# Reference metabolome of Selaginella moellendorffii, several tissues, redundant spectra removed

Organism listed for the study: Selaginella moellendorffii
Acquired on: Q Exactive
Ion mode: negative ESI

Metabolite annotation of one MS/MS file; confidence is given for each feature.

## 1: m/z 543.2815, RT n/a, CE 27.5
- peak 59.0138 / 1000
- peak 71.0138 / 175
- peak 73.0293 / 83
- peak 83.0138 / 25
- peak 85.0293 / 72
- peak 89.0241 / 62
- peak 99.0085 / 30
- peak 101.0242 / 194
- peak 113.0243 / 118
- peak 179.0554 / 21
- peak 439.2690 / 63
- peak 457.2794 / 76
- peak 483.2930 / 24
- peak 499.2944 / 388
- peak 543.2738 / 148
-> Likely formula C27H44O11 ([M-H]-, ion C27H43O11-). (p = 0.97).
Assigned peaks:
  113.0243 C5H5O3-
  101.0242 C4H5O3-
  89.0241 C3H5O3-
  85.0293 C4H5O2-
  73.0293 C3H5O2-
  71.0138 C3H3O2-
  59.0138 C2H3O2-

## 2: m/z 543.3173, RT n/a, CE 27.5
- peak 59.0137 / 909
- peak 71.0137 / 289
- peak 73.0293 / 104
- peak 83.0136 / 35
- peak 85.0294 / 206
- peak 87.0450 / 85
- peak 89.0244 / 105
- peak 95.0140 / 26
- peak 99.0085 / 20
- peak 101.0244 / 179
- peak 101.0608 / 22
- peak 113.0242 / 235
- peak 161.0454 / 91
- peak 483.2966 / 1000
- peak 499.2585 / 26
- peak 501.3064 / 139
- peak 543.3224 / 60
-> The ion is C28H47O10-. Likely class: Prenol lipids. (p = 1.00).
Assigned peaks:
  543.3224 precursor
  501.3064 C26H45O9- (loss of C2H2O)
  483.2966 C26H43O8- (loss of C2H4O2)
  161.0454 C6H9O5-
  113.0242 C5H5O3-
  101.0244 C4H5O3-
  89.0244 C3H5O3-
  87.0450 C4H7O2-
  85.0294 C4H5O2-
  73.0293 C3H5O2-
  71.0137 C3H3O2-
  59.0137 C2H3O2-

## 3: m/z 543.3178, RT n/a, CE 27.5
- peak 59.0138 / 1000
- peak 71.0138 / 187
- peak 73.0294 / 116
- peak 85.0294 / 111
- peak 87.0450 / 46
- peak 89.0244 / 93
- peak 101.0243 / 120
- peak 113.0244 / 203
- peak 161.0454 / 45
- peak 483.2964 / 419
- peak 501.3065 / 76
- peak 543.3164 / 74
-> The ion is C28H47O10-. Likely class: Prenol lipids. (p = 1.00).
Assigned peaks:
  543.3164 precursor
  501.3065 C26H45O9- (loss of C2H2O)
  483.2964 C26H43O8- (loss of C2H4O2)
  161.0454 C6H9O5-
  113.0244 C5H5O3-
  101.0243 C4H5O3-
  89.0244 C3H5O3-
  87.0450 C4H7O2-
  85.0294 C4H5O2-
  73.0294 C3H5O2-
  71.0138 C3H3O2-
  59.0138 C2H3O2-

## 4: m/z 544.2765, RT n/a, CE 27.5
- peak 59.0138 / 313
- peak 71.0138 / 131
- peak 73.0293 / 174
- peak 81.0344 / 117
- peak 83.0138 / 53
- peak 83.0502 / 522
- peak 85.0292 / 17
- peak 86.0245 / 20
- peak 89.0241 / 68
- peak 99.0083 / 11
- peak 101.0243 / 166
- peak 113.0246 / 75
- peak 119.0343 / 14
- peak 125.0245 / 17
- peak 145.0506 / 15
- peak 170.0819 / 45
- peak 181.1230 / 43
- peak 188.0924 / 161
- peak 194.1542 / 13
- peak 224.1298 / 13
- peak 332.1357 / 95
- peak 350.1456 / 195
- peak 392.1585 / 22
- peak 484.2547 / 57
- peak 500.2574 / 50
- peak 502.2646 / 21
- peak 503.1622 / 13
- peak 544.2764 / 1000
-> The ion is C26H42NO11-. (p = 0.99).
Assigned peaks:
  544.2764 precursor
  484.2547 C24H38NO9- (loss of C2H4O2)
  350.1456 C14H24NO9- (loss of C12H18O2)
  332.1357 C14H22NO8-
  188.0924 C8H14NO4-
  181.1230 C11H17O2-
  170.0819 C8H12NO3-
  113.0246 C5H5O3-
  101.0243 C4H5O3-
  89.0241 C3H5O3-
  83.0502 C5H7O-
  83.0138 C4H3O2-
  81.0344 C5H5O-
  73.0293 C3H5O2-
  71.0138 C3H3O2-
  59.0138 C2H3O2-

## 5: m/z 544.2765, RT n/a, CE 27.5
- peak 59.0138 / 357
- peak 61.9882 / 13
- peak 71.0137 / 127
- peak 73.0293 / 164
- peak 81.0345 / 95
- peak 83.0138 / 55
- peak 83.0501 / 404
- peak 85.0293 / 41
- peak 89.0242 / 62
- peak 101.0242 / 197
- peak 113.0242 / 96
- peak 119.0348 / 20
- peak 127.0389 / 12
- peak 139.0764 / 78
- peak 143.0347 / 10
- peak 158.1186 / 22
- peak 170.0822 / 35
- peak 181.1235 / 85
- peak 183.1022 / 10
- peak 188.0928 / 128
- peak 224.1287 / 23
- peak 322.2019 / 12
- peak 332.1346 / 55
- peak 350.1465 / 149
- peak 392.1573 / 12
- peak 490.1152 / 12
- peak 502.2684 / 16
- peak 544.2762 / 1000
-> Likely formula C26H43NO11 ([M-H]-, ion C26H42NO11-). (p = 0.99).
Assigned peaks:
  544.2762 precursor
  350.1465 C14H24NO9- (loss of C12H18O2)
  332.1346 C14H22NO8-
  224.1287 C12H18NO3-
  188.0928 C8H14NO4-
  181.1235 C11H17O2-
  170.0822 C8H12NO3-
  158.1186 C8H16NO2-
  139.0764 C8H11O2-
  119.0348 C4H7O4-
  113.0242 C5H5O3-
  101.0242 C4H5O3-
  89.0242 C3H5O3-
  85.0293 C4H5O2-
  83.0501 C5H7O-
  83.0138 C4H3O2-
  81.0345 C5H5O-
  73.0293 C3H5O2-
  71.0137 C3H3O2-
  59.0138 C2H3O2-

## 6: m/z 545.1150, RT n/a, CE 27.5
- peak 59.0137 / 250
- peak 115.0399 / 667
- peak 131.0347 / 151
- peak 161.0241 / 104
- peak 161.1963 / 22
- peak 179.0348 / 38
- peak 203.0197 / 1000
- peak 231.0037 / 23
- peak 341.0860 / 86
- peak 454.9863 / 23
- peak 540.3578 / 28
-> C22H16F3N8O6- fits the precursor and fragments; [M-H]- of C22H17F3N8O6. Structure not assigned.
Assigned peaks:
  203.0197 C6H2F3N4O-
  131.0347 C5H7O4-
  115.0399 C5H7O3-
  59.0137 C2H3O2-

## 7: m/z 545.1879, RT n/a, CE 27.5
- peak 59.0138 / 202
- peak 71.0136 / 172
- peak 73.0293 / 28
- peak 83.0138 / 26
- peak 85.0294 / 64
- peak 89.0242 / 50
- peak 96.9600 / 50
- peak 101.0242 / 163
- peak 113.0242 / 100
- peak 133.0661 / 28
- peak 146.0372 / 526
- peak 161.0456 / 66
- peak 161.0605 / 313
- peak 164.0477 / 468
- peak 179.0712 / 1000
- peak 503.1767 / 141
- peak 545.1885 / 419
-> The ion is C24H33O14-. (p = 1.00).
Assigned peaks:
  545.1885 precursor
  503.1767 C22H31O13- (loss of C2H2O)
  179.0712 C10H11O3-
  164.0477 C9H8O3-•
  161.0605 C10H9O2-
  161.0456 C6H9O5-
  146.0372 C9H6O2-•
  113.0242 C5H5O3-
  101.0242 C4H5O3-
  89.0242 C3H5O3-
  85.0294 C4H5O2-
  71.0136 C3H3O2-
  59.0138 C2H3O2-

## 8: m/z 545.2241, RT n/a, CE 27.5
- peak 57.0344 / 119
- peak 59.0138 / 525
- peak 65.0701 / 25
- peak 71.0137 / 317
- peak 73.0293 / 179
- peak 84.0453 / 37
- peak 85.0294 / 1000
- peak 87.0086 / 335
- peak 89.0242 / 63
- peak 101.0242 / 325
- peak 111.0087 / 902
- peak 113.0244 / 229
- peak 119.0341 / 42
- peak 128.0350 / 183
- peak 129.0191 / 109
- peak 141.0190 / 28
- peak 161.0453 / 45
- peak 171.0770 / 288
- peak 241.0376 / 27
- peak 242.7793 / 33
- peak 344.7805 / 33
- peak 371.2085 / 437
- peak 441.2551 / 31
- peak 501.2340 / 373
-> Likely formula C25H38O13 ([M-H]-, ion C25H37O13-). (p = 0.98).
Assigned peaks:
  501.2340 C24H37O11- (loss of CO2)
  371.2085 C19H31O7- (loss of C6H6O6)
  161.0453 C6H9O5-
  129.0191 C5H5O4-
  113.0244 C5H5O3-
  111.0087 C5H3O3-
  101.0242 C4H5O3-
  89.0242 C3H5O3-
  87.0086 C3H3O3-
  85.0294 C4H5O2-
  73.0293 C3H5O2-
  71.0137 C3H3O2-
  59.0138 C2H3O2-
  57.0344 C3H5O-

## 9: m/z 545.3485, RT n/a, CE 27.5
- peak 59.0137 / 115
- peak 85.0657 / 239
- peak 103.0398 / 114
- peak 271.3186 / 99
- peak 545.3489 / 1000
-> The ion is C32H49O7-. (p = 0.96).
Assigned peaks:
  545.3489 precursor
  103.0398 C4H7O3-
  85.0657 C5H9O-
  59.0137 C2H3O2-

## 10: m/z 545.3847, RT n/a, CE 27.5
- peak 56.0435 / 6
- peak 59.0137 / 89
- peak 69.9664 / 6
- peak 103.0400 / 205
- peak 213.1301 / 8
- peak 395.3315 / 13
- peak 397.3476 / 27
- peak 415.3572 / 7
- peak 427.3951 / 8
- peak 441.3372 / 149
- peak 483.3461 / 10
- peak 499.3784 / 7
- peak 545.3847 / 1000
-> The ion is C33H53O6-. (p = 0.95).
Assigned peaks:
  545.3847 precursor
  441.3372 C29H45O3- (loss of C4H8O3)
  397.3476 C28H45O- (loss of C5H8O5)
  395.3315 C28H43O- (loss of C5H10O5)
  103.0400 C4H7O3-
  59.0137 C2H3O2-

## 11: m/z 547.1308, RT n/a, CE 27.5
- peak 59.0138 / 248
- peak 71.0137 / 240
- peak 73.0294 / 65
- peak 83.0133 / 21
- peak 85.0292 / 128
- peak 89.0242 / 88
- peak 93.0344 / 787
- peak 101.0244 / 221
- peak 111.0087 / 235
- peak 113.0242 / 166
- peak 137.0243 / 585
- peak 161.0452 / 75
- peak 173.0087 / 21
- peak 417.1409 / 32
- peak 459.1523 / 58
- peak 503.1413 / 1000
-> Likely formula C22H28O16 ([M-H]-, ion C22H27O16-). (p = 0.99).
Assigned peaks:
  503.1413 C21H27O14- (loss of CO2)
  459.1523 C20H27O12- (loss of C2O4)
  161.0452 C6H9O5-
  137.0243 C7H5O3-
  113.0242 C5H5O3-
  111.0087 C5H3O3-
  101.0244 C4H5O3-
  93.0344 C6H5O-
  89.0242 C3H5O3-
  85.0292 C4H5O2-
  73.0294 C3H5O2-
  71.0137 C3H3O2-
  59.0138 C2H3O2-

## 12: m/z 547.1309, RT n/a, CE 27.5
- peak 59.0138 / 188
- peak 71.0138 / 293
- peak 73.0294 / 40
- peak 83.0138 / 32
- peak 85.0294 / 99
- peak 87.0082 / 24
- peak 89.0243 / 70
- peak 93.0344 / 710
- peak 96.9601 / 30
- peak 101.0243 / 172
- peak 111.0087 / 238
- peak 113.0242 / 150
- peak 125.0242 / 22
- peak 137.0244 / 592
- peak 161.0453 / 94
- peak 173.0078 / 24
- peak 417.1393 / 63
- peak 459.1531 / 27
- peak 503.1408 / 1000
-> Likely formula C22H28O16 ([M-H]-, ion C22H27O16-). (p = 0.99).
Assigned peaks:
  503.1408 C21H27O14- (loss of CO2)
  161.0453 C6H9O5-
  137.0244 C7H5O3-
  113.0242 C5H5O3-
  111.0087 C5H3O3-
  101.0243 C4H5O3-
  93.0344 C6H5O-
  89.0243 C3H5O3-
  85.0294 C4H5O2-
  73.0294 C3H5O2-
  71.0138 C3H3O2-
  59.0138 C2H3O2-

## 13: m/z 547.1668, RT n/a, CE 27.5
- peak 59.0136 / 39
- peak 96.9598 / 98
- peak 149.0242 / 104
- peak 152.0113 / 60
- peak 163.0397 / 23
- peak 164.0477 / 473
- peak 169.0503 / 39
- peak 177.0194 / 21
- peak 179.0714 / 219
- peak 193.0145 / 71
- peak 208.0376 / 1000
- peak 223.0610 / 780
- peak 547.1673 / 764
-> Likely formula C23H32O15 ([M-H]-, ion C23H31O15-). Likely class: Organooxygen compounds. (p = 0.99).
Assigned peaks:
  547.1673 precursor
  223.0610 C11H11O5-
  208.0376 C10H8O5-•
  193.0145 C9H5O5-
  179.0714 C10H11O3-
  164.0477 C9H8O3-•
  149.0242 C8H5O3-

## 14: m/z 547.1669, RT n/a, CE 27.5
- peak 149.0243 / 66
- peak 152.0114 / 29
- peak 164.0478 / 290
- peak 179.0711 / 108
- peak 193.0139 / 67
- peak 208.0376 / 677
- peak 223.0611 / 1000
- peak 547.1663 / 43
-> Likely formula C23H32O15 ([M-H]-, ion C23H31O15-). Likely class: Organooxygen compounds. (p = 0.99).
Assigned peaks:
  547.1663 precursor
  223.0611 C11H11O5-
  208.0376 C10H8O5-•
  193.0139 C9H5O5-
  179.0711 C10H11O3-
  164.0478 C9H8O3-•
  149.0243 C8H5O3-

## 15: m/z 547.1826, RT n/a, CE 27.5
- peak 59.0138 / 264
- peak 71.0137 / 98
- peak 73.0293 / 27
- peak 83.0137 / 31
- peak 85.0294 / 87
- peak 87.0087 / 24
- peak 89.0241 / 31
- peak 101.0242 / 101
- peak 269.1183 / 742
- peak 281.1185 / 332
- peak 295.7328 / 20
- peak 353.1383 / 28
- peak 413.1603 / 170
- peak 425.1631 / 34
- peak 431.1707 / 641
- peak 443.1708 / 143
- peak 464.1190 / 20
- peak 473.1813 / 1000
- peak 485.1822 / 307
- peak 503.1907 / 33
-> The ion is C27H31O12-. (p = 0.91).
Assigned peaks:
  485.1822 C26H29O9- (loss of CH2O3)
  473.1813 C25H29O9- (loss of C2H2O3)
  443.1708 C24H27O8- (loss of C3H4O4)
  431.1707 C23H27O8- (loss of C4H4O4)
  413.1603 C23H25O7- (loss of C4H6O5)
  281.1185 C18H17O3-
  269.1183 C17H17O3-
  101.0242 C4H5O3-
  85.0294 C4H5O2-
  71.0137 C3H3O2-
  59.0138 C2H3O2-

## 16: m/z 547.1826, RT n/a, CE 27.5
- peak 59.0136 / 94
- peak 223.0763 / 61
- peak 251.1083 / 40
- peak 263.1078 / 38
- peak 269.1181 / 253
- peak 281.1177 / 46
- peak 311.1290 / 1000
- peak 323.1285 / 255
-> Best ion formula, uncertain: C27H31O12-. (p = 0.88).
Assigned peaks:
  323.1285 C20H19O4-
  311.1290 C19H19O4-
  269.1181 C17H17O3-
  251.1083 C17H15O2-
  223.0763 C15H11O2-
  59.0136 C2H3O2-

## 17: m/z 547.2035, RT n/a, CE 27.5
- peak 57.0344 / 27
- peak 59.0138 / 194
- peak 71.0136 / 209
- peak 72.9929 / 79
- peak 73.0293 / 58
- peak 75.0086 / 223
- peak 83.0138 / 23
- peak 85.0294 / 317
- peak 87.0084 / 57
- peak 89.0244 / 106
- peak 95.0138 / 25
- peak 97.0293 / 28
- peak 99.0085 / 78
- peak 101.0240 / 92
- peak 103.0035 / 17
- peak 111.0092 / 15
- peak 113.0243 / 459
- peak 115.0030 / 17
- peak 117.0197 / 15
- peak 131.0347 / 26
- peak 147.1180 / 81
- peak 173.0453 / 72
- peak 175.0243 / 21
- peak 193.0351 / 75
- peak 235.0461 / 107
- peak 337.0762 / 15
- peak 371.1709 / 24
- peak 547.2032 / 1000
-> The ion is C24H35O14-. (p = 1.00).
Assigned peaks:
  547.2032 precursor
  371.1709 C18H27O8- (loss of C6H8O6)
  235.0461 C8H11O8-
  193.0351 C6H9O7-
  175.0243 C6H7O6-
  173.0453 C7H9O5-
  147.1180 C11H15-
  131.0347 C5H7O4-
  113.0243 C5H5O3-
  101.0240 C4H5O3-
  99.0085 C4H3O3-
  97.0293 C5H5O2-
  95.0138 C5H3O2-
  89.0244 C3H5O3-
  87.0084 C3H3O3-
  85.0294 C4H5O2-
  83.0138 C4H3O2-
  75.0086 C2H3O3-
  73.0293 C3H5O2-
  72.9929 C2HO3-
  71.0136 C3H3O2-
  59.0138 C2H3O2-
  57.0344 C3H5O-

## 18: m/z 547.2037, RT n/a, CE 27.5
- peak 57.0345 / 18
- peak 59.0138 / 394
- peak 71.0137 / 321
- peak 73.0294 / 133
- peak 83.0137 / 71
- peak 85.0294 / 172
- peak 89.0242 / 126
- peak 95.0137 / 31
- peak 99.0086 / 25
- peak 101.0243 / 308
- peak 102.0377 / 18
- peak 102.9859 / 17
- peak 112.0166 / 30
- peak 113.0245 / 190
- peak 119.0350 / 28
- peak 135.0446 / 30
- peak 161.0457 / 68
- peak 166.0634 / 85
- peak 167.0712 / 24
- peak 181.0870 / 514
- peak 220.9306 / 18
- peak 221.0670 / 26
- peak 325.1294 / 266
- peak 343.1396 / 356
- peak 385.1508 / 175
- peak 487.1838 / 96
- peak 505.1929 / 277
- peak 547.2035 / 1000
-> The ion is C24H35O14-. (p = 1.00).
Assigned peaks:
  547.2035 precursor
  505.1929 C22H33O13- (loss of C2H2O)
  487.1838 C22H31O12- (loss of C2H4O2)
  385.1508 C18H25O9- (loss of C6H10O5)
  343.1396 C16H23O8-
  325.1294 C16H21O7-
  221.0670 C8H13O7-
  181.0870 C10H13O3-
  167.0712 C9H11O3-
  166.0634 C9H10O3-•
  161.0457 C6H9O5-
  135.0446 C8H7O2-
  119.0350 C4H7O4-
  113.0245 C5H5O3-
  101.0243 C4H5O3-
  99.0086 C4H3O3-
  95.0137 C5H3O2-
  89.0242 C3H5O3-
  85.0294 C4H5O2-
  83.0137 C4H3O2-
  73.0294 C3H5O2-
  71.0137 C3H3O2-
  59.0138 C2H3O2-

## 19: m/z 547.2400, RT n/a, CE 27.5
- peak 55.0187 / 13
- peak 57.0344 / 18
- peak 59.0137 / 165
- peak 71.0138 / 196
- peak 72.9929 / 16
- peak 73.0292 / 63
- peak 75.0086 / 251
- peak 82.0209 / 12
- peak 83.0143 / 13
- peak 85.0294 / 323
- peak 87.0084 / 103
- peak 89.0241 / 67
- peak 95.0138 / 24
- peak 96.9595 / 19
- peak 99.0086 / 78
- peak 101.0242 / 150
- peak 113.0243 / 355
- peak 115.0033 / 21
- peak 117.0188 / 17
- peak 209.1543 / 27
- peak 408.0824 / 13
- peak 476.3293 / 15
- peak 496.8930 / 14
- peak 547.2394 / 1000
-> Likely formula C25H40O13 ([M-H]-, ion C25H39O13-). (p = 0.96).
Assigned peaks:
  547.2394 precursor
  209.1543 C13H21O2-
  117.0188 C4H5O4-
  115.0033 C4H3O4-
  113.0243 C5H5O3-
  101.0242 C4H5O3-
  99.0086 C4H3O3-
  95.0138 C5H3O2-
  89.0241 C3H5O3-
  87.0084 C3H3O3-
  85.0294 C4H5O2-
  75.0086 C2H3O3-
  73.0292 C3H5O2-
  72.9929 C2HO3-
  71.0138 C3H3O2-
  59.0137 C2H3O2-
  57.0344 C3H5O-

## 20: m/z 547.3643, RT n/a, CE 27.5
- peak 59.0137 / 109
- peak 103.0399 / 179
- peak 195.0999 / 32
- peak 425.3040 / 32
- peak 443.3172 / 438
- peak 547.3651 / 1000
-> The ion is C32H51O7-. (p = 1.00).
Assigned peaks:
  547.3651 precursor
  443.3172 C28H43O4- (loss of C4H8O3)
  103.0399 C4H7O3-
  59.0137 C2H3O2-

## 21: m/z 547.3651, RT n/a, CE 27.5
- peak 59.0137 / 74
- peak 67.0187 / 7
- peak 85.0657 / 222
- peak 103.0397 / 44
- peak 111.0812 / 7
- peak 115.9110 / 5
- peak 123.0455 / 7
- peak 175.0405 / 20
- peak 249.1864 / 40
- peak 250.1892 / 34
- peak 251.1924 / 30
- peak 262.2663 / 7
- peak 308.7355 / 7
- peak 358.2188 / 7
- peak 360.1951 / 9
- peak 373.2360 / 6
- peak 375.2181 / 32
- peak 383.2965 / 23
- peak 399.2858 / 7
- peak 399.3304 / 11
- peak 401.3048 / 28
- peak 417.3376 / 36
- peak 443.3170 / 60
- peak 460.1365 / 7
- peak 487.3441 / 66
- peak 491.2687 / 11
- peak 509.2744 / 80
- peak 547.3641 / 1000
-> The ion is C32H51O7-. (p = 0.90).
Assigned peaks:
  547.3641 precursor
  487.3441 C30H47O5- (loss of C2H4O2)
  443.3170 C28H43O4- (loss of C4H8O3)
  417.3376 C27H45O3- (loss of C5H6O4)
  383.2965 C26H39O2- (loss of C6H12O5)
  375.2181 C22H31O5- (loss of C10H20O2)
  249.1864 C16H25O2-
  175.0405 C10H7O3-
  103.0397 C4H7O3-
  85.0657 C5H9O-
  59.0137 C2H3O2-

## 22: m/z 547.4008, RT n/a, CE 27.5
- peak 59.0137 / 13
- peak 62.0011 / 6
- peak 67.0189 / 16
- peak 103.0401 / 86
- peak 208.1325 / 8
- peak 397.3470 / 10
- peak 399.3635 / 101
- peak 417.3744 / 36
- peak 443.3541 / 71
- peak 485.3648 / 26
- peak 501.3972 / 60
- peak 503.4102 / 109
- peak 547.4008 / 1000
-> The ion is C33H55O6-. (p = 0.96).
Assigned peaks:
  547.4008 precursor
  503.4102 C32H55O4- (loss of CO2)
  501.3972 C32H53O4- (loss of CH2O2)
  485.3648 C31H49O4- (loss of C2H6O2)
  443.3541 C29H47O3- (loss of C4H8O3)
  417.3744 C28H49O2- (loss of C5H6O4)
  399.3635 C28H47O- (loss of C5H8O5)
  397.3470 C28H45O- (loss of C5H10O5)
  103.0401 C4H7O3-
  67.0189 C4H3O-
  59.0137 C2H3O2-
